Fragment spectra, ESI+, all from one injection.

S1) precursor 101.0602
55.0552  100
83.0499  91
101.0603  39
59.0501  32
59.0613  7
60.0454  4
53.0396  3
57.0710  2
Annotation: Composition C5H9O2+; not identified further. Likely class: Lactones. Confidence 1.00. Elutes at 14.4 min.
Peak assignments: 55.0552 C4H7+ (CH2O2 lost); 59.0501 C3H7O+ (C2H2O lost); 83.0499 C5H7O+ (H2O lost); 101.0603 C5H9O2+ (precursor)

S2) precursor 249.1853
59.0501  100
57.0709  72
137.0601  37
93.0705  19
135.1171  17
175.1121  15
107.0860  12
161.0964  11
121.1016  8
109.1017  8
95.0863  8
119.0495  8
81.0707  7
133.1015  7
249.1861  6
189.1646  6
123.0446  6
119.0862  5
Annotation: Composition C16H25O2+; not identified further. Confidence 0.99. Elutes at 14.4 min.
Peak assignments: 57.0709 C4H9+; 59.0501 C3H7O+; 81.0707 C6H9+; 93.0705 C7H9+; 95.0863 C7H11+; 107.0860 C8H11+; 109.1017 C8H13+; 119.0495 C8H7O+; 119.0862 C9H11+; 121.1016 C9H13+; 123.0446 C7H7O2+; 133.1015 C10H13+; 135.1171 C10H15+; 137.0601 C8H9O2+; 161.0964 C11H13O+ (C5H12O lost); 175.1121 C12H15O+ (C4H10O lost); 189.1646 C14H21+ (C2H4O2 lost); 249.1861 C16H25O2+ (precursor)

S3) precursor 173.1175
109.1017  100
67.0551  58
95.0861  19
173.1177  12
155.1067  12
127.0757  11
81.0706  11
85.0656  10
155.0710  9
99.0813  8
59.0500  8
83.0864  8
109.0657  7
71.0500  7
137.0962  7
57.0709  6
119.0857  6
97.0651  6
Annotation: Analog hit: FA 9:2 | [M+H]+ | delta +18.0106 | +H2O. That gives C9H17O3+. Reads as water added: a hydrated form, or a less dehydrated ion of the same compound. The formula is firmer than the structure. Elutes at 14.4 min.
Peak assignments: 57.0709 C4H9+; 59.0500 C3H7O+; 67.0551 C5H7+; 71.0500 C4H7O+; 81.0706 C6H9+ (C3H8O3 lost); 83.0864 C6H11+ (C3H6O3 lost); 85.0656 C5H9O+ (C4H8O2 lost); 95.0861 C7H11+ (C2H6O3 lost); 97.0651 C6H9O+ (C3H8O2 lost); 99.0813 C6H11O+ (C3H6O2 lost); 109.0657 C7H9O+ (C2H8O2 lost); 109.1017 C8H13+ (CH2O2 + H2O lost); 119.0857 C9H11+ (3 H2O lost); 127.0757 C7H11O2+ (C2H6O lost); 137.0962 C9H13O+ (2 H2O lost); 155.1067 C9H15O2+ (H2O lost); 173.1177 C9H17O3+ (precursor)

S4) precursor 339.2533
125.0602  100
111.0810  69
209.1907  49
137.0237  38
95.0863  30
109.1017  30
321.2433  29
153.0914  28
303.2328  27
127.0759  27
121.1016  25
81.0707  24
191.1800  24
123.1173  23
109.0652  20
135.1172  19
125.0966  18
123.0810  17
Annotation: Composition C20H35O4+; not identified further. Confidence 1.00. Elutes at 14.4 min.
Peak assignments: 81.0707 C6H9+; 95.0863 C7H11+; 109.0652 C7H9O+; 109.1017 C8H13+; 111.0810 C7H11O+; 121.1016 C9H13+; 123.0810 C8H11O+; 123.1173 C9H15+; 125.0602 C7H9O2+; 125.0966 C8H13O+; 127.0759 C7H11O2+; 135.1172 C10H15+; 137.0237 C7H5O3+; 153.0914 C9H13O2+; 191.1800 C14H23+; 209.1907 C14H25O+; 303.2328 C20H31O2+ (2 H2O lost); 321.2433 C20H33O3+ (H2O lost)

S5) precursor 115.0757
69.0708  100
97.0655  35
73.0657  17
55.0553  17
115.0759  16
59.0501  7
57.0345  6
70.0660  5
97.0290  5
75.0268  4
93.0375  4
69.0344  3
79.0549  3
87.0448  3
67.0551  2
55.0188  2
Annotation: Composition C6H11O2+; not identified further. Likely class: Lactones. Confidence 1.00. Elutes at 14.4 min.
Peak assignments: 55.0553 C4H7+ (C2H4O2 lost); 57.0345 C3H5O+ (C3H6O lost); 59.0501 C3H7O+ (C3H4O lost); 69.0708 C5H9+ (CH2O2 lost); 73.0657 C4H9O+ (C2H2O lost); 97.0655 C6H9O+ (H2O lost); 115.0759 C6H11O2+ (precursor)

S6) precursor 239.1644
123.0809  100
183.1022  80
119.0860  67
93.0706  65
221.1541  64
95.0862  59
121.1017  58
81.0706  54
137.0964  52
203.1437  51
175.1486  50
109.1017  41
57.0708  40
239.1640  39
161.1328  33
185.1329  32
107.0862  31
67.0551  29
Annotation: Composition C14H23O3+; not identified further. Confidence 1.00. Elutes at 14.5 min.
Peak assignments: 57.0708 C4H9+; 67.0551 C5H7+; 81.0706 C6H9+; 93.0706 C7H9+; 95.0862 C7H11+; 107.0862 C8H11+; 109.1017 C8H13+; 119.0860 C9H11+; 121.1017 C9H13+; 123.0809 C8H11O+; 137.0964 C9H13O+; 161.1328 C12H17+ (C2H6O3 lost); 175.1486 C13H19+ (CH2O2 + H2O lost); 183.1022 C10H15O3+ (C4H8 lost); 185.1329 C14H17+ (3 H2O lost); 203.1437 C14H19O+ (2 H2O lost); 221.1541 C14H21O2+ (H2O lost); 239.1640 C14H23O3+ (precursor)

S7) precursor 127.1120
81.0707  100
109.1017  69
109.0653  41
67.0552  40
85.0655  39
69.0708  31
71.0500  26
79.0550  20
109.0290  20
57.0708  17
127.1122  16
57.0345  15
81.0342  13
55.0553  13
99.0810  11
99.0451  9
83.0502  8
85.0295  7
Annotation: Ion C8H15O+, likely [M+H]+ of C8H14O; structure open. Confidence 0.97. Elutes at 14.5 min.
Peak assignments: 55.0553 C4H7+ (C4H8O lost); 57.0345 C3H5O+ (C5H10 lost); 57.0708 C4H9+ (C4H6O lost); 67.0552 C5H7+ (C3H8O lost); 69.0708 C5H9+ (C3H6O lost); 71.0500 C4H7O+ (C4H8 lost); 79.0550 C6H7+ (C2H8O lost); 81.0707 C6H9+ (C2H6O lost); 83.0502 C5H7O+ (C3H8 lost); 85.0655 C5H9O+ (C3H6 lost); 99.0810 C6H11O+ (C2H4 lost); 109.1017 C8H13+ (H2O lost); 127.1122 C8H15O+ (precursor)

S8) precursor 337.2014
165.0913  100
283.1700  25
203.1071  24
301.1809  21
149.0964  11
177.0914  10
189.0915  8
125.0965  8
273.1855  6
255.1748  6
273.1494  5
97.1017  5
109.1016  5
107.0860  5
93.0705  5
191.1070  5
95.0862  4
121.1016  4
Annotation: Composition C19H29O5+; not identified further. Confidence 0.99. Elutes at 14.5 min.
Peak assignments: 93.0705 C7H9+; 95.0862 C7H11+; 97.1017 C7H13+; 107.0860 C8H11+; 109.1016 C8H13+; 121.1016 C9H13+; 125.0965 C8H13O+; 149.0964 C10H13O+; 165.0913 C10H13O2+; 177.0914 C11H13O2+; 189.0915 C12H13O2+; 191.1070 C12H15O2+; 203.1071 C13H15O2+; 255.1748 C18H23O+ (CH6O4 lost); 273.1494 C17H21O3+ (C2H8O2 lost); 273.1855 C18H25O2+ (CH2O2 + H2O lost); 283.1700 C19H23O2+ (3 H2O lost); 301.1809 C19H25O3+ (2 H2O lost)

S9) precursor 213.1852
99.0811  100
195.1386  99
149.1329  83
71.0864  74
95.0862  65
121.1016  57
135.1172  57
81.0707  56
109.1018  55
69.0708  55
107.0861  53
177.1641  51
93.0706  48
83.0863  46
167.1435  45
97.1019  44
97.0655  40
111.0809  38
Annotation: Ion C13H25O2+, likely [M+H]+ of C13H24O2; structure open. Confidence 0.96. Elutes at 14.5 min.
Peak assignments: 69.0708 C5H9+; 71.0864 C5H11+; 81.0707 C6H9+; 83.0863 C6H11+; 93.0706 C7H9+; 95.0862 C7H11+; 97.0655 C6H9O+; 97.1019 C7H13+; 99.0811 C6H11O+; 107.0861 C8H11+; 109.1018 C8H13+; 111.0809 C7H11O+; 135.1172 C10H15+ (C3H10O2 lost); 149.1329 C11H17+ (C2H8O2 lost); 167.1435 C11H19O+ (C2H6O lost); 177.1641 C13H21+ (2 H2O lost)

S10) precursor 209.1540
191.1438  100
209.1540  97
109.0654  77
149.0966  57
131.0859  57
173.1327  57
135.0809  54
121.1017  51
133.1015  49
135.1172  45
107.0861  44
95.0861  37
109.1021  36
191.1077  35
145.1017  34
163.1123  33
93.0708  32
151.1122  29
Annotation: Composition C13H21O2+; not identified further. Confidence 1.00. Elutes at 14.5 min.
Peak assignments: 93.0708 C7H9+; 95.0861 C7H11+; 107.0861 C8H11+; 109.0654 C7H9O+; 109.1021 C8H13+; 121.1017 C9H13+ (C4H8O2 lost); 131.0859 C10H11+ (C3H10O2 lost); 133.1015 C10H13+ (C3H8O2 lost); 135.0809 C9H11O+ (C4H10O lost); 135.1172 C10H15+ (C3H6O2 lost); 145.1017 C11H13+ (C2H8O2 lost); 149.0966 C10H13O+ (C3H8O lost); 151.1122 C10H15O+ (C3H6O lost); 163.1123 C11H15O+ (C2H6O lost); 173.1327 C13H17+ (2 H2O lost); 191.1438 C13H19O+ (H2O lost); 209.1540 C13H21O2+ (precursor)

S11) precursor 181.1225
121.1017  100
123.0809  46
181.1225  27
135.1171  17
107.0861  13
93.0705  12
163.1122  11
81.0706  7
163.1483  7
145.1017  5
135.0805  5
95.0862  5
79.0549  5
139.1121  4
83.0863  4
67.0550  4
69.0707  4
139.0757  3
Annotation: Composition C11H17O2+; not identified further. Confidence 1.00. Elutes at 14.5 min.
Peak assignments: 79.0549 C6H7+; 81.0706 C6H9+; 93.0705 C7H9+ (C4H8O2 lost); 95.0862 C7H11+ (C4H6O2 lost); 107.0861 C8H11+ (C3H6O2 lost); 121.1017 C9H13+ (C2H4O2 lost); 123.0809 C8H11O+ (C3H6O lost); 135.0805 C9H11O+ (C2H6O lost); 135.1171 C10H15+ (CH2O2 lost); 145.1017 C11H13+ (2 H2O lost); 163.1122 C11H15O+ (H2O lost); 181.1225 C11H17O2+ (precursor)

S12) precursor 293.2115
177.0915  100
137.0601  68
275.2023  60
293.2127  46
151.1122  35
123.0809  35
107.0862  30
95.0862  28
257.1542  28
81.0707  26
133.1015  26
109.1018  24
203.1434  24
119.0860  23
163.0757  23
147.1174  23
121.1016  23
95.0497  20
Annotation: Composition C18H29O3+; not identified further. Confidence 0.98. Elutes at 14.5 min.
Peak assignments: 81.0707 C6H9+; 95.0497 C6H7O+; 95.0862 C7H11+; 107.0862 C8H11+; 109.1018 C8H13+; 119.0860 C9H11+; 121.1016 C9H13+; 123.0809 C8H11O+; 133.1015 C10H13+; 137.0601 C8H9O2+; 147.1174 C11H15+; 151.1122 C10H15O+; 163.0757 C10H11O2+; 177.0915 C11H13O2+; 203.1434 C14H19O+ (C4H10O2 lost); 275.2023 C18H27O2+ (H2O lost); 293.2127 C18H29O3+ (precursor)

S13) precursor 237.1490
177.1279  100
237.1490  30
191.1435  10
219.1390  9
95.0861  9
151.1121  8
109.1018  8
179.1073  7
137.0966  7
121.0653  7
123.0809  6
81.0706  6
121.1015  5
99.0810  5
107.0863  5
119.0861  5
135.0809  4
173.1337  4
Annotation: Composition C14H21O3+; not identified further. Confidence 1.00. Elutes at 14.5 min.
Peak assignments: 81.0706 C6H9+; 95.0861 C7H11+; 99.0810 C6H11O+; 107.0863 C8H11+; 109.1018 C8H13+; 119.0861 C9H11+; 121.0653 C8H9O+; 121.1015 C9H13+; 123.0809 C8H11O+; 135.0809 C9H11O+; 137.0966 C9H13O+; 151.1121 C10H15O+ (C4H6O2 lost); 173.1337 C13H17+ (CH2O2 + H2O lost); 177.1279 C12H17O+ (C2H4O2 lost); 179.1073 C11H15O2+ (C3H6O lost); 191.1435 C13H19O+ (CH2O2 lost); 219.1390 C14H19O2+ (H2O lost); 237.1490 C14H21O3+ (precursor)

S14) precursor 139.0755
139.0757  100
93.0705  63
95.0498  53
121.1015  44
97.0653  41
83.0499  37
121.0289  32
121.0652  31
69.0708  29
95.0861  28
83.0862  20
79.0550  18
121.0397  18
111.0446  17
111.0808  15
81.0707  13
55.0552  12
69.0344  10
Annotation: Ion C8H11O2+, likely [M+H]+ of C8H10O2; structure open. Confidence 0.96. Elutes at 14.5 min.
Peak assignments: 55.0552 C4H7+ (C4H4O2 lost); 69.0344 C4H5O+ (C4H6O lost); 69.0708 C5H9+ (C3H2O2 lost); 79.0550 C6H7+ (C2H4O2 lost); 81.0707 C6H9+ (C2H2O2 lost); 83.0499 C5H7O+ (C3H4O lost); 83.0862 C6H11+ (C2O2 lost); 93.0705 C7H9+ (CH2O2 lost); 95.0498 C6H7O+ (C2H4O lost); 95.0861 C7H11+ (CO2 lost); 97.0653 C6H9O+ (C2H2O lost); 111.0446 C6H7O2+ (C2H4 lost); 111.0808 C7H11O+ (CO lost); 121.0652 C8H9O+ (H2O lost); 139.0757 C8H11O2+ (precursor)

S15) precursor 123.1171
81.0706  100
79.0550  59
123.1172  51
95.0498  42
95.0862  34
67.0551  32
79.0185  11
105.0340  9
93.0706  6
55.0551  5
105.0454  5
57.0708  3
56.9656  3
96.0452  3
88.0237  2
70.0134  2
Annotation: Composition C9H15+; not identified further. Confidence 1.00. Elutes at 14.5 min.
Peak assignments: 55.0551 C4H7+ (C5H8 lost); 67.0551 C5H7+ (C4H8 lost); 79.0550 C6H7+ (C3H8 lost); 81.0706 C6H9+ (C3H6 lost); 93.0706 C7H9+ (C2H6 lost); 95.0862 C7H11+ (C2H4 lost); 123.1172 C9H15+ (precursor)

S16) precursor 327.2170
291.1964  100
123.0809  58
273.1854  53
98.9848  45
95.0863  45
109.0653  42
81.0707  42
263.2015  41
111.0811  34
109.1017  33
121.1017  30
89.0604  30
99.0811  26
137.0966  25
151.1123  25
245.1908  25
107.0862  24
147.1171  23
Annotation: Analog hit: FA 18:2;O3 | [M+H-H2O]+ | delta +15.9949 | +O. Ion formula C18H31O5+. The scaffold is a hypothesis. Elutes at 14.5 min.
Peak assignments: 81.0707 C6H9+; 95.0863 C7H11+; 99.0811 C6H11O+; 107.0862 C8H11+; 109.0653 C7H9O+; 109.1017 C8H13+; 111.0811 C7H11O+; 121.1017 C9H13+; 123.0809 C8H11O+; 137.0966 C9H13O+; 147.1171 C11H15+; 151.1123 C10H15O+; 245.1908 C17H25O+ (CH6O4 lost); 273.1854 C18H25O2+ (3 H2O lost); 291.1964 C18H27O3+ (2 H2O lost)

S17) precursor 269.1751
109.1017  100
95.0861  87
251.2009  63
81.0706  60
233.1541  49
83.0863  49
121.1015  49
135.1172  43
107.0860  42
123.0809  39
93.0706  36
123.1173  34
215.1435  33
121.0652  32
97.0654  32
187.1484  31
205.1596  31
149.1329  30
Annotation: Composition C15H25O4+; not identified further. Confidence 1.00. Elutes at 14.5 min.
Peak assignments: 81.0706 C6H9+; 83.0863 C6H11+; 93.0706 C7H9+; 95.0861 C7H11+; 97.0654 C6H9O+; 107.0860 C8H11+; 109.1017 C8H13+; 121.0652 C8H9O+; 121.1015 C9H13+; 123.0809 C8H11O+; 123.1173 C9H15+; 135.1172 C10H15+; 149.1329 C11H17+; 187.1484 C14H19+ (CH6O4 lost); 205.1596 C14H21O+ (CH2O2 + H2O lost); 215.1435 C15H19O+ (3 H2O lost); 233.1541 C15H21O2+ (2 H2O lost)

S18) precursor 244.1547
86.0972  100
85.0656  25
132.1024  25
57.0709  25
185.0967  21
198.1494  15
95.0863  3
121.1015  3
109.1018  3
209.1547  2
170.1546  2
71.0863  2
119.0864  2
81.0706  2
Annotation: Composition C12H22NO4+; not identified further. Likely class: Carboxylic acids and derivatives. Confidence 1.00. Elutes at 14.5 min.
Peak assignments: 57.0709 C4H9+; 85.0656 C5H9O+; 86.0972 C5H12N+; 132.1024 C6H14NO2+; 198.1494 C11H20NO2+ (CH2O2 lost)

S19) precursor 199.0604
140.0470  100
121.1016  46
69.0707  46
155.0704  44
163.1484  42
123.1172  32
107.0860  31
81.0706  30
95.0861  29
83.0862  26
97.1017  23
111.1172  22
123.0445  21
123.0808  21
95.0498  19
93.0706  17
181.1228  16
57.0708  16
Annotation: Ion C9H11O5+, likely [M+H]+ of C9H10O5; structure open. Confidence 0.99. Elutes at 14.5 min.
Peak assignments: 69.0707 C5H9+; 81.0706 C6H9+; 83.0862 C6H11+; 93.0706 C7H9+; 95.0498 C6H7O+; 123.0445 C7H7O2+ (C2H4O3 lost); 140.0470 C7H8O3+•; 155.0704 C8H11O3+ (CO2 lost)
Structure candidates for C9H10O5 [M+H]+, most likely first: 28% Syringic acid, COc1cc(C(=O)O)cc(OC)c1O; 13% 3-Hydroxy-4,5-dimethoxybenzoic acid, COc1cc(C(=O)O)cc(O)c1OC; 59% not listed

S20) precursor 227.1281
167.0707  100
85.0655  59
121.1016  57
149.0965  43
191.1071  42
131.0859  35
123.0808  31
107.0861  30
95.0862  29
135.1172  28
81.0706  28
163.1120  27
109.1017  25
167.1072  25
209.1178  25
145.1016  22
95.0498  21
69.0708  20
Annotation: Composition C12H19O4+; not identified further. Confidence 1.00. Elutes at 14.5 min.
Peak assignments: 69.0708 C5H9+; 81.0706 C6H9+; 85.0655 C5H9O+; 95.0498 C6H7O+; 95.0862 C7H11+; 107.0861 C8H11+; 109.1017 C8H13+; 121.1016 C9H13+; 123.0808 C8H11O+; 131.0859 C10H11+ (C2H8O4 lost); 135.1172 C10H15+ (C2H4O4 lost); 145.1016 C11H13+ (CH6O4 lost); 149.0965 C10H13O+ (C2H6O3 lost); 163.1120 C11H15O+ (CH2O2 + H2O lost); 167.0707 C9H11O3+ (C3H8O lost); 167.1072 C10H15O2+ (C2H4O2 lost); 191.1071 C12H15O2+ (2 H2O lost); 209.1178 C12H17O3+ (H2O lost)

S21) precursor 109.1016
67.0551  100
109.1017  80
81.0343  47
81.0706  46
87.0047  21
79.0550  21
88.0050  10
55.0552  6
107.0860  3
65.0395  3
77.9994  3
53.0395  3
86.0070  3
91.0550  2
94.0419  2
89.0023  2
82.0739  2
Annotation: Composition C8H13+; not identified further. Confidence 0.97. Elutes at 14.5 min.
Peak assignments: 55.0552 C4H7+ (C4H6 lost); 67.0551 C5H7+ (C3H6 lost); 79.0550 C6H7+ (C2H6 lost); 81.0706 C6H9+ (C2H4 lost); 109.1017 C8H13+ (precursor)

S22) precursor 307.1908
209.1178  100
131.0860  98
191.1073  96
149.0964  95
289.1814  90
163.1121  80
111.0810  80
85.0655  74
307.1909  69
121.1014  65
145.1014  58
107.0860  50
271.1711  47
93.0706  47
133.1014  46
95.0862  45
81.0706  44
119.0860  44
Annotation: Composition C18H27O4+; not identified further. Confidence 0.95. Elutes at 14.5 min.
Peak assignments: 81.0706 C6H9+; 85.0655 C5H9O+; 93.0706 C7H9+; 95.0862 C7H11+; 107.0860 C8H11+; 111.0810 C7H11O+; 119.0860 C9H11+; 121.1014 C9H13+; 131.0860 C10H11+; 133.1014 C10H13+; 145.1014 C11H13+; 149.0964 C10H13O+; 163.1121 C11H15O+; 191.1073 C12H15O2+; 209.1178 C12H17O3+ (C6H10O lost); 271.1711 C18H23O2+ (2 H2O lost); 289.1814 C18H25O3+ (H2O lost); 307.1909 C18H27O4+ (precursor)

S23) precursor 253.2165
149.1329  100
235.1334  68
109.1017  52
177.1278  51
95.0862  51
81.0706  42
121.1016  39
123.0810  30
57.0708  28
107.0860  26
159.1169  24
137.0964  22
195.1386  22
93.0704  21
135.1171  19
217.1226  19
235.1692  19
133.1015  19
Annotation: Composition C16H29O2+; not identified further. Confidence 1.00. Elutes at 14.5 min.
Peak assignments: 57.0708 C4H9+; 81.0706 C6H9+; 93.0704 C7H9+; 95.0862 C7H11+; 107.0860 C8H11+; 109.1017 C8H13+; 121.1016 C9H13+; 123.0810 C8H11O+; 133.1015 C10H13+; 135.1171 C10H15+; 137.0964 C9H13O+; 149.1329 C11H17+; 195.1386 C12H19O2+ (C4H10 lost)

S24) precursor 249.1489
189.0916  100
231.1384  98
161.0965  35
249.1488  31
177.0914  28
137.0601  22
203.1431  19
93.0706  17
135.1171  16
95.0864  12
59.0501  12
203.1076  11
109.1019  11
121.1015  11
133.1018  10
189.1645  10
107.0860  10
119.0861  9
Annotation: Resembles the [M+H-H2O]+ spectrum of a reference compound (C=CC(C)(O)CCC=C(C)C1CC=C(C)C(=O)O1, m/z 233.1536); the precursor differs by +O. That gives C15H21O3+. The formula is firmer than the structure. Elutes at 14.6 min.
Peak assignments: 93.0706 C7H9+; 95.0864 C7H11+; 107.0860 C8H11+; 109.1019 C8H13+; 119.0861 C9H11+; 121.1015 C9H13+; 133.1018 C10H13+; 135.1171 C10H15+; 137.0601 C8H9O2+; 161.0965 C11H13O+ (C4H8O2 lost); 177.0914 C11H13O2+ (C4H8O lost); 189.0916 C12H13O2+ (C3H8O lost); 203.1076 C13H15O2+ (C2H6O lost); 203.1431 C14H19O+ (CH2O2 lost); 231.1384 C15H19O2+ (H2O lost); 249.1488 C15H21O3+ (precursor)

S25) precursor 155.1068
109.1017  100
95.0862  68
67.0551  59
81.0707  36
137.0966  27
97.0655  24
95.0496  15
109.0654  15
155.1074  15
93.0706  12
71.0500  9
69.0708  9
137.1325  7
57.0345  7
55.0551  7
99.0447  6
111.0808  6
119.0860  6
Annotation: Composition C9H15O2+; not identified further. Confidence 1.00. Elutes at 14.6 min.
Peak assignments: 55.0551 C4H7+; 57.0345 C3H5O+ (C6H10O lost); 67.0551 C5H7+ (C4H8O2 lost); 69.0708 C5H9+ (C4H6O2 lost); 71.0500 C4H7O+ (C5H8O lost); 81.0707 C6H9+ (C3H6O2 lost); 93.0706 C7H9+ (C2H6O2 lost); 95.0496 C6H7O+ (C3H8O lost); 95.0862 C7H11+ (C2H4O2 lost); 97.0655 C6H9O+ (C3H6O lost); 99.0447 C5H7O2+ (C4H8 lost); 109.0654 C7H9O+ (C2H6O lost); 109.1017 C8H13+ (CH2O2 lost); 111.0808 C7H11O+ (C2H4O lost); 119.0860 C9H11+ (2 H2O lost); 137.0966 C9H13O+ (H2O lost); 155.1074 C9H15O2+ (precursor)

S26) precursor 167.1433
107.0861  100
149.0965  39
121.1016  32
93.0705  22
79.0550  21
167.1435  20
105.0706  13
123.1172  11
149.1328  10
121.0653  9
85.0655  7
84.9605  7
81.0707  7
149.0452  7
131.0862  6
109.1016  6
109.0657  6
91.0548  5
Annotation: Composition C11H19O+; not identified further. Confidence 1.00. Elutes at 14.6 min.
Peak assignments: 79.0550 C6H7+ (C5H12O lost); 81.0707 C6H9+ (C5H10O lost); 85.0655 C5H9O+ (C6H10 lost); 91.0548 C7H7+ (C4H12O lost); 93.0705 C7H9+ (C4H10O lost); 105.0706 C8H9+ (C3H10O lost); 107.0861 C8H11+ (C3H8O lost); 109.0657 C7H9O+ (C4H10 lost); 109.1016 C8H13+ (C3H6O lost); 121.1016 C9H13+ (C2H6O lost); 123.1172 C9H15+ (C2H4O lost); 149.1328 C11H17+ (H2O lost); 167.1435 C11H19O+ (precursor)

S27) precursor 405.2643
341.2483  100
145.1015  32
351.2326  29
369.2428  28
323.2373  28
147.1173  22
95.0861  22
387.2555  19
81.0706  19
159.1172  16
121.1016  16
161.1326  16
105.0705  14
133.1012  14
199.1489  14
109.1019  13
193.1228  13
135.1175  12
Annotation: Ion C24H37O5+, likely [M+H]+ of C24H36O5; structure open. Likely class: Steroids and steroid derivatives. Confidence 0.91. Elutes at 14.6 min.
Peak assignments: 81.0706 C6H9+; 95.0861 C7H11+; 105.0705 C8H9+; 109.1019 C8H13+; 121.1016 C9H13+; 133.1012 C10H13+; 135.1175 C10H15+; 145.1015 C11H13+; 147.1173 C11H15+; 159.1172 C12H15+; 161.1326 C12H17+; 193.1228 C12H17O2+; 199.1489 C15H19+; 323.2373 C23H31O+ (CH6O4 lost); 341.2483 C23H33O2+ (CH2O2 + H2O lost); 351.2326 C24H31O2+ (3 H2O lost); 369.2428 C24H33O3+ (2 H2O lost); 387.2555 C24H35O4+ (H2O lost)

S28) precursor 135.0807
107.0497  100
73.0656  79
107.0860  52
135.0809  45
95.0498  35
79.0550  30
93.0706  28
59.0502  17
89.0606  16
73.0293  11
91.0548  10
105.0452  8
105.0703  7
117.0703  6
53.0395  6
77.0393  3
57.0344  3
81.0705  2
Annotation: Composition C9H11O+; not identified further. Confidence 1.00. Elutes at 14.6 min.
Peak assignments: 53.0395 C4H5+ (C5H6O lost); 59.0502 C3H7O+ (C6H4 lost); 79.0550 C6H7+ (C3H4O lost); 91.0548 C7H7+ (C2H4O lost); 93.0706 C7H9+ (C2H2O lost); 95.0498 C6H7O+ (C3H4 lost); 105.0703 C8H9+ (CH2O lost); 107.0497 C7H7O+ (C2H4 lost); 107.0860 C8H11+ (CO lost); 117.0703 C9H9+ (H2O lost); 135.0809 C9H11O+ (precursor)

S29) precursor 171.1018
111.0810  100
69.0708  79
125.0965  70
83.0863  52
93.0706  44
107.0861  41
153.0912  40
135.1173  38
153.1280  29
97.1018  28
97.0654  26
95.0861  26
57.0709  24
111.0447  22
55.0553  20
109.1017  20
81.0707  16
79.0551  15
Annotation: Ion C9H15O3+, likely [M+H]+ of C9H14O3; structure open. Confidence 0.95. Elutes at 14.6 min.
Peak assignments: 55.0553 C4H7+; 57.0709 C4H9+; 69.0708 C5H9+; 79.0551 C6H7+ (C3H8O3 lost); 81.0707 C6H9+ (C3H6O3 lost); 83.0863 C6H11+ (C3H4O3 lost); 93.0706 C7H9+ (C2H6O3 lost); 95.0861 C7H11+ (C2H4O3 lost); 97.0654 C6H9O+ (C3H6O2 lost); 97.1018 C7H13+ (C2H2O3 lost); 107.0861 C8H11+ (CH2O2 + H2O lost); 109.1017 C8H13+ (CH2O3 lost); 111.0447 C6H7O2+ (C3H8O lost); 111.0810 C7H11O+ (C2H4O2 lost); 125.0965 C8H13O+ (CH2O2 lost); 153.0912 C9H13O2+ (H2O lost)
Structure candidates for C9H14O3 [M+H]+, most likely first: 18% 4-hydroxybut-2-enyl 2-methylbut-2-enoate, CC=C(C)C(=O)OCC=CCO; 4% [(Z)-hex-2-enyl] 2-oxopropanoate, CCCC=CCOC(=O)C(C)=O; 78% not listed

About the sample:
Source: Mus musculus
MS platform: Q-Exactive
Study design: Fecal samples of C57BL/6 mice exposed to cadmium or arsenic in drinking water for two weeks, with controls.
Strain: C57BL/6
Material: feces
Method: nanoLC Q-Exactive positive DDA
Time: 2 weeks exposure
Medium: drinking water
Title: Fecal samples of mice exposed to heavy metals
